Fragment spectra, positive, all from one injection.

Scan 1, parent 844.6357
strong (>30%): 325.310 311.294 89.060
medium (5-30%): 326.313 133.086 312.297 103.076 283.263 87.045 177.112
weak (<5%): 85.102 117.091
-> C43H90NO14+; most likely C43H86O14 as [M+NH4]+. No structure assigned. Estimated probability 0.94. tR 365 s.
Peaks: 325.310 = C21H41O2+ | 311.294 = C20H39O2+ | 283.263 = C18H35O2+ | 103.076 = C5H11O2+ | 89.060 = C4H9O2+ | 87.045 = C4H7O2+ | 85.102 = C6H13+

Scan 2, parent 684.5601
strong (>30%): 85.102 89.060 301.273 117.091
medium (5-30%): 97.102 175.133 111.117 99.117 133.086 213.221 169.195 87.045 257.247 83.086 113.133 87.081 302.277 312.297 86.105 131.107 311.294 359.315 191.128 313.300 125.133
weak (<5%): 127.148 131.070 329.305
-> C36H78NO10+; most likely C36H74O10 as [M+NH4]+. No structure assigned. Estimated probability 0.96. tR 359 s.
Peaks: 359.315 = C21H43O4+ | 329.305 = C20H41O3+ | 311.294 = C20H39O2+ | 301.273 = C18H37O3+ | 257.247 = C16H33O2+ | 213.221 = C14H29O+ | 191.128 = C9H19O4+ | 175.133 = C9H19O3+ | 169.195 = C12H25+ | 131.107 = C7H15O2+ | 131.070 = C6H11O3+ | 127.148 = C9H19+ | 125.133 = C9H17+ | 117.091 = C6H13O2+ | 113.133 = C8H17+ | 111.117 = C8H15+ | 99.117 = C7H15+ | 97.102 = C7H13+ | 87.081 = C5H11O+ | 87.045 = C4H7O2+ | 85.102 = C6H13+ | 83.086 = C6H11+

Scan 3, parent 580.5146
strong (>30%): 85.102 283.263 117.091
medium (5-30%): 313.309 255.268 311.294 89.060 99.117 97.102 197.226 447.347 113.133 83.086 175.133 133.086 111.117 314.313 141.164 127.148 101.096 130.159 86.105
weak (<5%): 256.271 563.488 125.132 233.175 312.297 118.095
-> C32H70NO7+; most likely C32H66O7 as [M+NH4]+. No structure assigned. Likely class: Organooxygen compounds. Estimated probability 0.90. tR 393 s.
Candidates for C32H66O7 [M+NH4]+, with the chance of each: CCCCCCCCCCCCCCOCC(C)OCC(C)OCC(C)OCC(C)OCC(C)OCC(C)O (in silico) 0.19 | not listed 0.81
Peaks: 563.488 = C32H67O7+ (NH3 lost) | 313.309 = C20H41O2+ | 311.294 = C20H39O2+ | 283.263 = C18H35O2+ | 255.268 = C17H35O+ | 233.175 = C12H25O4+ | 197.226 = C14H29+ | 175.133 = C9H19O3+ | 141.164 = C10H21+ | 127.148 = C9H19+ | 125.132 = C9H17+ | 117.091 = C6H13O2+ | 113.133 = C8H17+ | 111.117 = C8H15+ | 101.096 = C6H13O+ | 99.117 = C7H15+ | 97.102 = C7H13+ | 85.102 = C6H13+ | 83.086 = C6H11+

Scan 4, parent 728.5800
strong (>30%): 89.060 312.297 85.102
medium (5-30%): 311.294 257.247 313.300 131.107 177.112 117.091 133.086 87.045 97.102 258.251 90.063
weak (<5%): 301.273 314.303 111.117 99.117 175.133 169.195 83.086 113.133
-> Composition C38H82NO11+; not identified further. Estimated probability 0.94. tR 357 s.
Peaks: 311.294 = C20H39O2+ | 301.273 = C18H37O3+ | 257.247 = C16H33O2+ | 131.107 = C7H15O2+ | 117.091 = C6H13O2+ | 111.117 = C8H15+ | 99.117 = C7H15+ | 97.102 = C7H13+ | 87.045 = C4H7O2+ | 85.102 = C6H13+

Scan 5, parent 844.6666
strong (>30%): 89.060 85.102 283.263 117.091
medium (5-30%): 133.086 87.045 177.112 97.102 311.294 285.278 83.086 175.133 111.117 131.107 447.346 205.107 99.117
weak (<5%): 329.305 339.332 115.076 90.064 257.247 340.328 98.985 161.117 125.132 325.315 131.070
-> C44H94NO13+; most likely C44H90O13 as [M+NH4]+. No structure assigned. Estimated probability 0.96. tR 374 s.
Peaks: 447.346 = C28H47O4+ | 329.305 = C20H41O3+ | 311.294 = C20H39O2+ | 285.278 = C18H37O2+ | 283.263 = C18H35O2+ | 257.247 = C16H33O2+ | 205.107 = C9H17O5+ | 175.133 = C9H19O3+ | 161.117 = C8H17O3+ | 131.107 = C7H15O2+ | 125.132 = C9H17+ | 117.091 = C6H13O2+ | 115.076 = C6H11O2+ | 111.117 = C8H15+ | 99.117 = C7H15+ | 97.102 = C7H13+ | 87.045 = C4H7O2+ | 85.102 = C6H13+ | 83.086 = C6H11+

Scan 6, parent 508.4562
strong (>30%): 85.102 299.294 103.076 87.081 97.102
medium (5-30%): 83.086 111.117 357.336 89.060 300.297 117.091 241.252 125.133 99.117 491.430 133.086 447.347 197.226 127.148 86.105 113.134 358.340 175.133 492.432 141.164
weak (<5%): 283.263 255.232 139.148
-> C28H62NO6+; most likely C28H58O6 as [M+NH4]+. No structure assigned. Likely class: Organooxygen compounds. Estimated probability 0.92. tR 371 s.
Peaks: 491.430 = C28H59O6+ (NH3 lost) | 255.232 = C16H31O2+ | 241.252 = C16H33O+ | 197.226 = C14H29+ | 175.133 = C9H19O3+ | 141.164 = C10H21+ | 127.148 = C9H19+ | 125.133 = C9H17+ | 117.091 = C6H13O2+ | 113.134 = C8H17+ | 111.117 = C8H15+ | 103.076 = C5H11O2+ | 99.117 = C7H15+ | 97.102 = C7H13+ | 87.081 = C5H11O+ | 85.102 = C6H13+ | 83.086 = C6H11+

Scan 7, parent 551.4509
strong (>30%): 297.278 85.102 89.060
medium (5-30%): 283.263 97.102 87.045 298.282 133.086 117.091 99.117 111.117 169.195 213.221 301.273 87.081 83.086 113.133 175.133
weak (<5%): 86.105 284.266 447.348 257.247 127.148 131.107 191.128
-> C30H63O8+; most likely C30H62O8 as [M+H]+. No structure assigned. Likely class: Organooxygen compounds. Estimated probability 0.94. tR 349 s.
Peaks: 301.273 = C18H37O3+ | 297.278 = C19H37O2+ | 283.263 = C18H35O2+ | 213.221 = C14H29O+ | 175.133 = C9H19O3+ | 169.195 = C12H25+ | 117.091 = C6H13O2+ | 113.133 = C8H17+ | 111.117 = C8H15+ | 99.117 = C7H15+ | 97.102 = C7H13+ | 87.081 = C5H11O+ | 87.045 = C4H7O2+ | 85.102 = C6H13+ | 83.086 = C6H11+

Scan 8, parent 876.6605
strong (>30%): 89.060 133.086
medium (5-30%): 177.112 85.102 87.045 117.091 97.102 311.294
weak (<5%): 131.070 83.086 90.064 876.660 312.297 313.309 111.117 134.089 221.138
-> C44H94NO15+; most likely C44H90O15 as [M+NH4]+. No structure assigned. Likely class: Organooxygen compounds. Estimated probability 0.96. tR 353 s.
Candidates for C44H90O15 [M+NH4]+, with the chance of each: CCCCCCCCCCCCCCCCOCCOCCOCCOCCOCCOCCOCCOCCOCCOCCOCCOCCOCCOCCO 0.43 | not listed 0.57
Peaks: 876.660 = precursor | 311.294 = C20H39O2+ | 131.070 = C6H11O3+ | 117.091 = C6H13O2+ | 97.102 = C7H13+ | 89.060 = C4H9O2+ | 87.045 = C4H7O2+ | 85.102 = C6H13+ | 83.086 = C6H11+

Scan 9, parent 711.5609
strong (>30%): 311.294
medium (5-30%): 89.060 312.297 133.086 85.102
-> Composition C38H79O11+; not identified further. Another ion of the same compound would help confirm this. Estimated probability 0.91. tR 358 s.
Peaks: 311.294 = C20H39O2+ | 85.102 = C6H13+

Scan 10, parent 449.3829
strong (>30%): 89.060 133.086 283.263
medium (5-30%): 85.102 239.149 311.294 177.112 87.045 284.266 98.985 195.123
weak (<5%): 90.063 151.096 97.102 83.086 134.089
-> Composition C25H53O6+; not identified further. Likely class: Organooxygen compounds. Estimated probability 0.99. tR 351 s.
Peaks: 239.149 = C10H23O6+ | 195.123 = C8H19O5+ | 151.096 = C6H15O4+ | 87.045 = C4H7O2+ | 85.102 = C6H13+

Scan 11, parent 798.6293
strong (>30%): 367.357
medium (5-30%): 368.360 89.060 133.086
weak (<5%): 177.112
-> C42H88NO12+; most likely C42H84O12 as [M+NH4]+. No structure assigned. Likely class: Fatty Acyls. Estimated probability 0.95. tR 397 s.
Candidates for C42H84O12 [M+NH4]+, with the chance of each: CCCCCCCCCCCCCCCCCCCCCC(=O)OCCOCCOCCOCCOCCOCCOCCOCCOCCOCCO (in silico) 0.20 | not listed 0.80
Peaks: 367.357 = C24H47O2+

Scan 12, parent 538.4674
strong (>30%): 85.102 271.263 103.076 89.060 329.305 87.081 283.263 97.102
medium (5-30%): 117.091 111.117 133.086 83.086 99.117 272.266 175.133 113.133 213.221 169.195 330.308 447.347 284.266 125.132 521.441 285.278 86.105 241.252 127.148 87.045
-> C29H64NO7+; most likely C29H60O7 as [M+NH4]+. No structure assigned. Likely class: Organooxygen compounds. Estimated probability 0.97. tR 360 s.
Peaks: 521.441 = C29H61O7+ (NH3 lost) | 285.278 = C18H37O2+ | 283.263 = C18H35O2+ | 271.263 = C17H35O2+ | 241.252 = C16H33O+ | 213.221 = C14H29O+ | 175.133 = C9H19O3+ | 169.195 = C12H25+ | 127.148 = C9H19+ | 125.132 = C9H17+ | 117.091 = C6H13O2+ | 113.133 = C8H17+ | 111.117 = C8H15+ | 103.076 = C5H11O2+ | 99.117 = C7H15+ | 97.102 = C7H13+ | 87.081 = C5H11O+ | 87.045 = C4H7O2+ | 85.102 = C6H13+ | 83.086 = C6H11+

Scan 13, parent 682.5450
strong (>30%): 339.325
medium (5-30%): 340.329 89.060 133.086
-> C36H76NO10+; most likely C36H72O10 as [M+NH4]+. No structure assigned. Estimated probability 0.96. tR 375 s.
Candidates for C36H72O10 [M+NH4]+, with the chance of each: CCCCCCCCCCCCCCCCCCCC(=O)OCCOCCOCCOCCOCCOCCOCCOCCO (in silico) 0.20 | CCCCCCCCC=CCCCCCCCCOCCOCCOCCOCCOCCOCCOCCOCCOCCO 0.04 | not listed 0.76
Peaks: 339.325 = C22H43O2+

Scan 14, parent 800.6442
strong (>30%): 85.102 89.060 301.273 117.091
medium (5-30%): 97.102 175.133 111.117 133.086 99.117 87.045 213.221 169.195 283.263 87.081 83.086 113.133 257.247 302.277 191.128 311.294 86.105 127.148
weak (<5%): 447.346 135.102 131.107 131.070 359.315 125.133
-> C42H90NO12+; most likely C42H86O12 as [M+NH4]+. No structure assigned. Estimated probability 0.91. tR 370 s.
Candidates for C42H86O12 [M+NH4]+, with the chance of each: CCCCCCCCCCCCCCOCC(C)OCC(C)OCC(C)OCC(C)OCC(C)OCC(C)OCCOCCOCCOCCOCCO 0.25 | not listed 0.75
Peaks: 359.315 = C21H43O4+ | 311.294 = C20H39O2+ | 301.273 = C18H37O3+ | 283.263 = C18H35O2+ | 257.247 = C16H33O2+ | 213.221 = C14H29O+ | 191.128 = C9H19O4+ | 175.133 = C9H19O3+ | 169.195 = C12H25+ | 135.102 = C6H15O3+ | 131.107 = C7H15O2+ | 131.070 = C6H11O3+ | 127.148 = C9H19+ | 117.091 = C6H13O2+ | 113.133 = C8H17+ | 111.117 = C8H15+ | 99.117 = C7H15+ | 97.102 = C7H13+ | 87.081 = C5H11O+ | 87.045 = C4H7O2+ | 85.102 = C6H13+ | 83.086 = C6H11+

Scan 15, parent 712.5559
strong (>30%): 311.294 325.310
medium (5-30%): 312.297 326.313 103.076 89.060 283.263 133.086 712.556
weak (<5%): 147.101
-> C37H78NO11+; most likely C37H74O11 as [M+NH4]+. No structure assigned. Estimated probability 0.98. tR 367 s.
Candidates for C37H74O11 [M+NH4]+, with the chance of each: CCCCCCCCCCCCCCCCCC(=O)OCCOCCOCCOCCOCCOCCOCCOCCOCCOC 0.24 | CCCCCCCCCCCCCCCCCCC(=O)OCCOCCOCCOCCOCCOCCOCCOCCOCCO 0.05 | not listed 0.71
Peaks: 712.556 = precursor | 325.310 = C21H41O2+ | 311.294 = C20H39O2+ | 283.263 = C18H35O2+ | 147.101 = C7H15O3+ | 103.076 = C5H11O2+

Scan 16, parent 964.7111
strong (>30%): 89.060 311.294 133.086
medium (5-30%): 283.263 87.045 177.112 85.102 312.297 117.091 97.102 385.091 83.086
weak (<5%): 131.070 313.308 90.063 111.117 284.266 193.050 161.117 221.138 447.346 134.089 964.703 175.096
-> C48H102NO17+; most likely C48H98O17 as [M+NH4]+. No structure assigned. Estimated probability 0.91. tR 352 s.
Candidates for C48H98O17 [M+NH4]+, with the chance of each: CCCCCCCCCCCCCCCCOCCOCCOCCOCCOCCOCCOCCOCCOCCOCCOCCOCCOCCOCCOCCOCCO 0.30 | not listed 0.70
Peaks: 313.308 = C20H41O2+ | 311.294 = C20H39O2+ | 283.263 = C18H35O2+ | 131.070 = C6H11O3+ | 117.091 = C6H13O2+ | 97.102 = C7H13+ | 89.060 = C4H9O2+ | 87.045 = C4H7O2+ | 85.102 = C6H13+ | 83.086 = C6H11+

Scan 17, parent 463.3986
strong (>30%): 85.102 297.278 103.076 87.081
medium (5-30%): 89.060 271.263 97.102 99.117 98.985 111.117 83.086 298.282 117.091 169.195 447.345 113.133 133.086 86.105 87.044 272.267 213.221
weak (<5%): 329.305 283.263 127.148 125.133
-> C26H55O6+; most likely C26H54O6 as [M+H]+. No structure assigned. Likely class: Organooxygen compounds. Estimated probability 0.94. tR 354 s.
Peaks: 329.305 = C20H41O3+ | 271.263 = C17H35O2+ | 213.221 = C14H29O+ | 169.195 = C12H25+ | 117.091 = C6H13O2+ | 113.133 = C8H17+ | 111.117 = C8H15+ | 103.076 = C5H11O2+ | 99.117 = C7H15+ | 97.102 = C7H13+ | 87.081 = C5H11O+ | 87.044 = C4H7O2+ | 85.102 = C6H13+ | 83.086 = C6H11+

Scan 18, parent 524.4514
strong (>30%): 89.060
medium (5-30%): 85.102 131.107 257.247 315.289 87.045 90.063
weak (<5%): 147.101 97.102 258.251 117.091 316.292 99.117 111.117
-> C28H62NO7+; most likely C28H58O7 as [M+NH4]+. No structure assigned. Estimated probability 0.98. tR 351 s.
Peaks: 257.247 = C16H33O2+ | 147.101 = C7H15O3+ | 131.107 = C7H15O2+ | 97.102 = C7H13+ | 87.045 = C4H7O2+ | 85.102 = C6H13+

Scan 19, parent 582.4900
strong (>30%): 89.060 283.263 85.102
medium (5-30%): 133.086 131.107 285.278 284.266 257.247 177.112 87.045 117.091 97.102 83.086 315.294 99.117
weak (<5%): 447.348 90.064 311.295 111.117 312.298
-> C31H68NO8+; most likely C31H64O8 as [M+NH4]+. No structure assigned. Likely class: Organooxygen compounds. Estimated probability 0.92. tR 359 s.
Peaks: 311.295 = C20H39O2+ | 285.278 = C18H37O2+ | 283.263 = C18H35O2+ | 257.247 = C16H33O2+ | 131.107 = C7H15O2+ | 117.091 = C6H13O2+ | 111.117 = C8H15+ | 99.117 = C7H15+ | 97.102 = C7H13+ | 87.045 = C4H7O2+ | 85.102 = C6H13+ | 83.086 = C6H11+

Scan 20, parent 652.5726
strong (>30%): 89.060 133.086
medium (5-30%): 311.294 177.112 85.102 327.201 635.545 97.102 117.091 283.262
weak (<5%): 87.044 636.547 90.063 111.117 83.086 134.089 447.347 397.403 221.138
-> C36H78NO8+; most likely C36H74O8 as [M+NH4]+. No structure assigned. Likely class: Organooxygen compounds. Estimated probability 0.92. tR 432 s.
Candidates for C36H74O8 [M+NH4]+, with the chance of each: CCCCCCCCCCCCCCCCCCCCCCOCCOCCOCCOCCOCCOCCOCCO (in silico) 0.17 | not listed 0.83
Peaks: 636.547 = C35H74NO8+ (CH4 lost) | 635.545 = C36H75O8+ (NH3 lost) | 327.201 = C14H31O8+ | 311.294 = C20H39O2+ | 283.262 = C18H35O2+ | 117.091 = C6H13O2+ | 111.117 = C8H15+ | 97.102 = C7H13+ | 87.044 = C4H7O2+ | 85.102 = C6H13+

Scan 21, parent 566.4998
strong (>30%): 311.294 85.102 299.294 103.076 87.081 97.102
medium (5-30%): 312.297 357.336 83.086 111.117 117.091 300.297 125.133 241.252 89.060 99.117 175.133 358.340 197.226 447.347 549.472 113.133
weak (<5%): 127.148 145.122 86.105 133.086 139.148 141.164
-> C31H68NO7+; most likely C31H64O7 as [M+NH4]+. No structure assigned. Likely class: Organooxygen compounds. Estimated probability 0.94. tR 378 s.
Peaks: 549.472 = C31H65O7+ (NH3 lost) | 311.294 = C20H39O2+ | 299.294 = C19H39O2+ | 241.252 = C16H33O+ | 197.226 = C14H29+ | 175.133 = C9H19O3+ | 145.122 = C8H17O2+ | 139.148 = C10H19+ | 127.148 = C9H19+ | 125.133 = C9H17+ | 117.091 = C6H13O2+ | 113.133 = C8H17+ | 111.117 = C8H15+ | 103.076 = C5H11O2+ | 99.117 = C7H15+ | 97.102 = C7H13+ | 87.081 = C5H11O+ | 85.102 = C6H13+ | 83.086 = C6H11+

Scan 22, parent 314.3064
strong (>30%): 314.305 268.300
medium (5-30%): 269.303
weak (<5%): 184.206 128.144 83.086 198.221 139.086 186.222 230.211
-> C19H40NO2+; most likely C19H39NO2 as [M+H]+. No structure assigned. Likely class: Carboxylic acids and derivatives. Estimated probability 0.99. tR 462 s.
Peaks: 314.305 = precursor | 268.300 = C18H38N+ (CH2O2 lost) | 198.221 = C13H28N+ | 184.206 = C12H26N+ | 128.144 = C8H18N+ | 83.086 = C6H11+

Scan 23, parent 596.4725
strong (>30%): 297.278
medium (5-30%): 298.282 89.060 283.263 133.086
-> C31H66NO9+; most likely C31H62O9 as [M+NH4]+. No structure assigned. Estimated probability 0.91. tR 353 s.
Candidates for C31H62O9 [M+NH4]+, with the chance of each: CCCCCCCCCCCCCCCCC(=O)OCCOCCOCCOCCOCCOCCOCCO (in silico) 0.20 | not listed 0.80
Peaks: 297.278 = C19H37O2+ | 283.263 = C18H35O2+

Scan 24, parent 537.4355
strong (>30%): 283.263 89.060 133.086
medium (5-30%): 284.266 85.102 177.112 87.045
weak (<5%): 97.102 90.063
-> Composition C29H61O8+; not identified further. Another ion of the same compound would help confirm this. Estimated probability 0.97. tR 349 s.
Peaks: 283.263 = C18H35O2+ | 87.045 = C4H7O2+ | 85.102 = C6H13+

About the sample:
Source: Homo sapiens
MS platform: Q Exactive
Preparation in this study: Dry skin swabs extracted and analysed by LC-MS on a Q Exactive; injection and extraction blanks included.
Sample metadata: clinical group: post rupture; material: skin swab, left hip (dry swab); time: 6 days since placement
Study: Swabs from Forensics Body Decomposition Project
Keywords: Corpse, Swab, Decomposition
